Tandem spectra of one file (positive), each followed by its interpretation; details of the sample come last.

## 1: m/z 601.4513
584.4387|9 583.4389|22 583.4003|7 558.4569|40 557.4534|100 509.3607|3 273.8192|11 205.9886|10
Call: No confident match or formula. Elutes at 33.6 min.

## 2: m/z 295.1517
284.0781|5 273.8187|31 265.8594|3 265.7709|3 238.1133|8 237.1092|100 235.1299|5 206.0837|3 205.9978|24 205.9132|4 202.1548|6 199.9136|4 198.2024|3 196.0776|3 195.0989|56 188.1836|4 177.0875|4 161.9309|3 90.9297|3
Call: Not annotated. Elutes at 36.0 min.

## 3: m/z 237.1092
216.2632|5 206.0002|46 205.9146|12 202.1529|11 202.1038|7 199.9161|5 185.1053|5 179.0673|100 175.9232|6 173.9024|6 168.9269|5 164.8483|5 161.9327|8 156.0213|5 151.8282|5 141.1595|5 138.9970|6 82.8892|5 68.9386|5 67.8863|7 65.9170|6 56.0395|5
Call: Unassigned. Elutes at 36.0 min.

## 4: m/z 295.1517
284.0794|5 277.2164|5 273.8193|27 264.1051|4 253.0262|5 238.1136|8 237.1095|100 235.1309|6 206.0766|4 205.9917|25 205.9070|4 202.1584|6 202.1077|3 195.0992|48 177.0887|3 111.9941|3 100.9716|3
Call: Not annotated. Elutes at 34.4 min.

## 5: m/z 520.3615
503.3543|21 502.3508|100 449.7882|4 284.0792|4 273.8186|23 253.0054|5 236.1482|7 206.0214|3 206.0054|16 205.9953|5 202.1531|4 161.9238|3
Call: Unassigned. Elutes at 35.7 min.

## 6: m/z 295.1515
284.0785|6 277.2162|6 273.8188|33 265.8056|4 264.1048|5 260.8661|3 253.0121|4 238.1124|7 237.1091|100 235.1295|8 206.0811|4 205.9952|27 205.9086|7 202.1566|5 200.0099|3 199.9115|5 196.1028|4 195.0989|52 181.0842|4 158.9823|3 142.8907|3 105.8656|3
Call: Unknown. Elutes at 36.2 min.

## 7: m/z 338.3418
322.3183|11 321.3149|100 [C22H41O+ (NH3 lost)] 304.3082|7 303.3044|60 [C22H39+ (H2O + NH3 lost)] 279.1570|3 273.8190|19 268.2632|5 [C17H34NO+ (C5H10 lost)] 254.2474|6 [C16H32NO+ (C6H12 lost)] 253.0214|4 240.2320|5 [C15H30NO+ (C7H14 lost)] 233.2292|3 226.2159|6 [C14H28NO+ (C8H16 lost)] 212.2005|6 [C13H26NO+ (C9H18 lost)] 209.0782|3 206.0873|3 206.0017|17 202.1559|4 199.9181|3 161.9328|3 149.1322|3
Call: Ion formula C22H44NO+; adduct and structure open. Confidence 1.00. Elutes at 37.1 min.

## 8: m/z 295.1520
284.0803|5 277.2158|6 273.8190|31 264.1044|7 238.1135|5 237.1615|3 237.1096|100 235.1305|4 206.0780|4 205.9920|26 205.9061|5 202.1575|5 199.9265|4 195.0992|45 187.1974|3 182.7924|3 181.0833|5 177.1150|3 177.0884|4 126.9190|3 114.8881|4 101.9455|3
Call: Unknown. Elutes at 34.2 min.

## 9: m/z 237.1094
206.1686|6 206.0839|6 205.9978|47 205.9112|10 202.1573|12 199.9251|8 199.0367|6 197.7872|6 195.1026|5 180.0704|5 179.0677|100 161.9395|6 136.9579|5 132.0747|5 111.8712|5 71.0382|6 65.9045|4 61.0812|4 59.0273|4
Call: No confident match or formula. Elutes at 36.8 min.

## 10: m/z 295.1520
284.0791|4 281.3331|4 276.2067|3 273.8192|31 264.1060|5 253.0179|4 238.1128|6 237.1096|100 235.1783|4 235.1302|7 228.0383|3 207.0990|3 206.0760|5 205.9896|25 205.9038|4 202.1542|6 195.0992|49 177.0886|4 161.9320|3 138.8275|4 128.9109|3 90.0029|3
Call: Not annotated. Elutes at 34.1 min.

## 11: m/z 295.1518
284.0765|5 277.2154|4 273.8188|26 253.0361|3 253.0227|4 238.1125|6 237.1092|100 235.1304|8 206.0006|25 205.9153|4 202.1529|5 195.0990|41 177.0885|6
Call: No confident match or formula. Elutes at 35.9 min.

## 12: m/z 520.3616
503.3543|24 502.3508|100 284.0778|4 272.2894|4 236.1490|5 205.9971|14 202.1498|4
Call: Unassigned. Elutes at 35.7 min.

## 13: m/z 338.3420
322.3194|6 321.3149|100 [C22H41O+ (NH3 lost)] 304.3076|5 303.3045|62 [C22H39+ (H2O + NH3 lost)] 282.2785|3 273.8192|15 268.2637|5 [C17H34NO+ (C5H10 lost)] 254.2479|6 [C16H32NO+ (C6H12 lost)] 240.2321|5 [C15H30NO+ (C7H14 lost)] 226.2164|3 212.2012|3 205.9944|13 177.1637|3 163.1483|4 [C12H19+ (C10H25NO lost)]
Call: Ion formula C22H44NO+; adduct and structure open. Confidence 0.99. Elutes at 37.2 min.

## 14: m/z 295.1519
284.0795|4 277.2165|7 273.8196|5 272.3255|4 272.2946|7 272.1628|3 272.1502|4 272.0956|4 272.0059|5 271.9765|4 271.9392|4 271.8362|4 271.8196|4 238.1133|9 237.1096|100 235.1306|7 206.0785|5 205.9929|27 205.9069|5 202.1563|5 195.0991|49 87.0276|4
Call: No confident match or formula. Elutes at 34.3 min.

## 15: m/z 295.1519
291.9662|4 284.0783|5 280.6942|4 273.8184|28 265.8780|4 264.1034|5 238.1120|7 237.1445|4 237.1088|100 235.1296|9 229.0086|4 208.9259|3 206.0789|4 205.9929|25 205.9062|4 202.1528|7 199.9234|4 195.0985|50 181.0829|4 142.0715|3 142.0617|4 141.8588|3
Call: Unknown. Elutes at 34.9 min.

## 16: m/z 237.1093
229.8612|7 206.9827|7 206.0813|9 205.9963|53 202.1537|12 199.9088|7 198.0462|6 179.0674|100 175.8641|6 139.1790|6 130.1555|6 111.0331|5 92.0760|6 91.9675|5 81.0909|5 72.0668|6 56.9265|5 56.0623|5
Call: No annotation. Elutes at 36.3 min.

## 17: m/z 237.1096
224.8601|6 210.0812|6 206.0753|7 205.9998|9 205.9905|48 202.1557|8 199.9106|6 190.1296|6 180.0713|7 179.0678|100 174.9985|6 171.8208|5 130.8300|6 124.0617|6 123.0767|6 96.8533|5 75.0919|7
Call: No annotation. Elutes at 34.1 min.

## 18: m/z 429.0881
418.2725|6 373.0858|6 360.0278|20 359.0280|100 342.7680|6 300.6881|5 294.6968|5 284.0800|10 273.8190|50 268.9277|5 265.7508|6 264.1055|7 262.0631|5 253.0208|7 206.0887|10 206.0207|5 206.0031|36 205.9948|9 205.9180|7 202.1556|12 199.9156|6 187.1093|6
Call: Unknown. Elutes at 36.6 min.

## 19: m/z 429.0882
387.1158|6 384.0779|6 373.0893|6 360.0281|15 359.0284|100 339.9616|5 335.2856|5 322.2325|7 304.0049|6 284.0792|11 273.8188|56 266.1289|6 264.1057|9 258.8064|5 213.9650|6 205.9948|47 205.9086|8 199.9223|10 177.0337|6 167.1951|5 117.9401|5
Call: No confident match or formula. Elutes at 37.1 min.

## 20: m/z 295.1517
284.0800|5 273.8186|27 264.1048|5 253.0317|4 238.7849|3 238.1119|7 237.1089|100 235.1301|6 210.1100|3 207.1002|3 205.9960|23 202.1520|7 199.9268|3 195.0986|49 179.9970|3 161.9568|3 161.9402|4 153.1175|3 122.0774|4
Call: Unassigned. Elutes at 34.7 min.

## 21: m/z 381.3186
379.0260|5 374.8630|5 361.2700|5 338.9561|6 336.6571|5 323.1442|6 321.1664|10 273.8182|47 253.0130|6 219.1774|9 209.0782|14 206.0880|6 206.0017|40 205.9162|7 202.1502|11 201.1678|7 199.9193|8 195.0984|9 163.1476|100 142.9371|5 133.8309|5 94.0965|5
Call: Not annotated. Elutes at 35.8 min.

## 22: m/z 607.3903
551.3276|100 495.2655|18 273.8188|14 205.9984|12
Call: Not annotated. Elutes at 36.5 min.

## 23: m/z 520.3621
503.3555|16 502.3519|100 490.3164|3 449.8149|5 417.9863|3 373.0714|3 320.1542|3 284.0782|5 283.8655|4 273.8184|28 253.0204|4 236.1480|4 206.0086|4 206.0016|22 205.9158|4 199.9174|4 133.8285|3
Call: No confident match or formula. Elutes at 35.9 min.

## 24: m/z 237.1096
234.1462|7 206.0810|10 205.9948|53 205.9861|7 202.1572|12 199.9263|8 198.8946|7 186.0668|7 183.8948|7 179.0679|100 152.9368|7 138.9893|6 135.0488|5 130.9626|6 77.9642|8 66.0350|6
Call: No confident match or formula. Elutes at 34.2 min.

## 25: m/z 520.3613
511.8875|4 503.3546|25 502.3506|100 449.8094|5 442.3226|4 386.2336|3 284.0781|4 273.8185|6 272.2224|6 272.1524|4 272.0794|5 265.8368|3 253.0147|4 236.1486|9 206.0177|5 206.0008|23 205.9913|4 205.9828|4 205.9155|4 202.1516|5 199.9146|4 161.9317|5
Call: No confident match or formula. Elutes at 35.8 min.

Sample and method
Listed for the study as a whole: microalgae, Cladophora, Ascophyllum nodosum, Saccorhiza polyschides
Acquired on: LTQ Orbitrap
Study design: Comparative untargeted metabolomics of ethyl acetate extracts from seven seaweeds and many microalgal strains from a culture collection, to explore chemical diversity across algal groups. A second analysis compares strains within genera, including four Dunaliella tertiolecta strains from different environments.
Run details: extract: ethyl acetate; material: microalgal culture extract; strain: CCAP 849-1
Project: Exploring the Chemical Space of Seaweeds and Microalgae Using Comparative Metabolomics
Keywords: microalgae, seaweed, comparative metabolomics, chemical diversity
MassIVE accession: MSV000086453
